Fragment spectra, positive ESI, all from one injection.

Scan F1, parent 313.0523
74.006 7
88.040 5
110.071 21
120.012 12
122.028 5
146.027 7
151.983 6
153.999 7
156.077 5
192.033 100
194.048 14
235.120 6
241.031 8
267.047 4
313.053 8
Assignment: Likely formula C9H16N2O6S2 ([M+H]+, ion C9H17N2O6S2+). Class: Carboxylic acids and derivatives. tR 47 s.
Peaks:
74.006 = C2H4NS+
88.040 = C3H6NO2+
120.012 = C3H6NO2S+
122.028 = C3H8NO2S+
146.027 = C5H8NO2S+
151.983 = C3H6NO2S2+
153.999 = C3H8NO2S2+
192.033 = C6H10NO4S+
194.048 = C6H12NO4S+
241.031 = C6H13N2O4S2+
267.047 = C8H15N2O4S2+
313.053 = C9H17N2O6S2+ (precursor)
Ranked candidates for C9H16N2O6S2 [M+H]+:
CC(O)C(=O)NC(CSSCC(N)C(=O)O)C(=O)O (in silico) (0.22)
not listed (0.78)

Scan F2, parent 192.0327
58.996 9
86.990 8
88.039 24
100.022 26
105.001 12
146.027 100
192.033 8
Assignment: The ion is C6H10NO4S+. Class: Carboxylic acids and derivatives. tR 50 s.
Peaks:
58.996 = C2H3S+
86.990 = C3H3OS+
88.039 = C3H6NO2+
100.022 = C4H6NS+
105.001 = C3H5O2S+
146.027 = C5H8NO2S+
192.033 = C6H10NO4S+ (precursor)

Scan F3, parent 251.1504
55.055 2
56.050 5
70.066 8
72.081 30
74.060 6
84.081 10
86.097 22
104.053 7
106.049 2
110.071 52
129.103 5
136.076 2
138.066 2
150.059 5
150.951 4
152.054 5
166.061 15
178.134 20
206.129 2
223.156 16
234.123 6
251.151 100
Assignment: Tentative composition C12H19N4O2+. tR 53 s.
Peaks:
55.055 = C4H7+
56.050 = C3H6N+
70.066 = C4H8N+
72.081 = C4H10N+
74.060 = C3H8NO+
84.081 = C5H10N+
86.097 = C5H12N+
110.071 = C5H8N3+
129.103 = C6H13N2O+
136.076 = C8H10NO+
138.066 = C6H8N3O+
166.061 = C7H8N3O2+
178.134 = C10H16N3+
206.129 = C11H16N3O+
223.156 = C11H19N4O+
234.123 = C12H16N3O2+
251.151 = C12H19N4O2+ (precursor)

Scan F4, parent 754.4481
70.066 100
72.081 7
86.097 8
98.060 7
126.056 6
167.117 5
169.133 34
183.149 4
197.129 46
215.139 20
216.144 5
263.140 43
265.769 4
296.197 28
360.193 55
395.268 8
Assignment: Likely formula C39H59N7O8 ([M+H]+, ion C39H60N7O8+). tR 352 s.
Peaks:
70.066 = C4H8N+
72.081 = C4H10N+
86.097 = C5H12N+
98.060 = C5H8NO+
126.056 = C6H8NO2+
169.133 = C9H17N2O+
183.149 = C10H19N2O+
197.129 = C10H17N2O2+
215.139 = C10H19N2O3+
263.140 = C14H19N2O3+
296.197 = C15H26N3O3+
Ranked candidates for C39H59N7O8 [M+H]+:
CC(C)C(NC(=O)C1CCCN1)C(=O)NC(C(=O)NC(C(=O)N1CCCC1C(=O)N1CCCC1C(=O)NC(Cc1ccccc1)C(=O)O)C(C)C)C(C)C (in silico) (0.08)
CC(C)C(N)C(=O)N1CCCC1C(=O)NC(C(=O)NC(C(=O)N1CCCC1C(=O)N1CCCC1C(=O)NC(Cc1ccccc1)C(=O)O)C(C)C)C(C)C (in silico) (0.04)
not listed (0.88)

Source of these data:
Organism or sample type: Bacteroides thetaiotaomicron
MS platform: Q Exactive
Preparation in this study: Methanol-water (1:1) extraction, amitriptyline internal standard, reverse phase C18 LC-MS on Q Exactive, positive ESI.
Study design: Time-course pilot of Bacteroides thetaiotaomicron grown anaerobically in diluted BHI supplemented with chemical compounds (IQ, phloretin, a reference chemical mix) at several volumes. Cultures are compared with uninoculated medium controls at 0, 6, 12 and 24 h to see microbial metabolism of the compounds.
Sample: method: C18 reverse phase, positive ESI, Q Exactive; time: 24 h; strain: VPI-5482; extract: methanol-water (1:1); treatment: IQ; medium: diluted BHI; setting: anaerobic; material: culture supernatant; dose: 50 uL
Title: Bacteroides thetaiotaomicron
Repository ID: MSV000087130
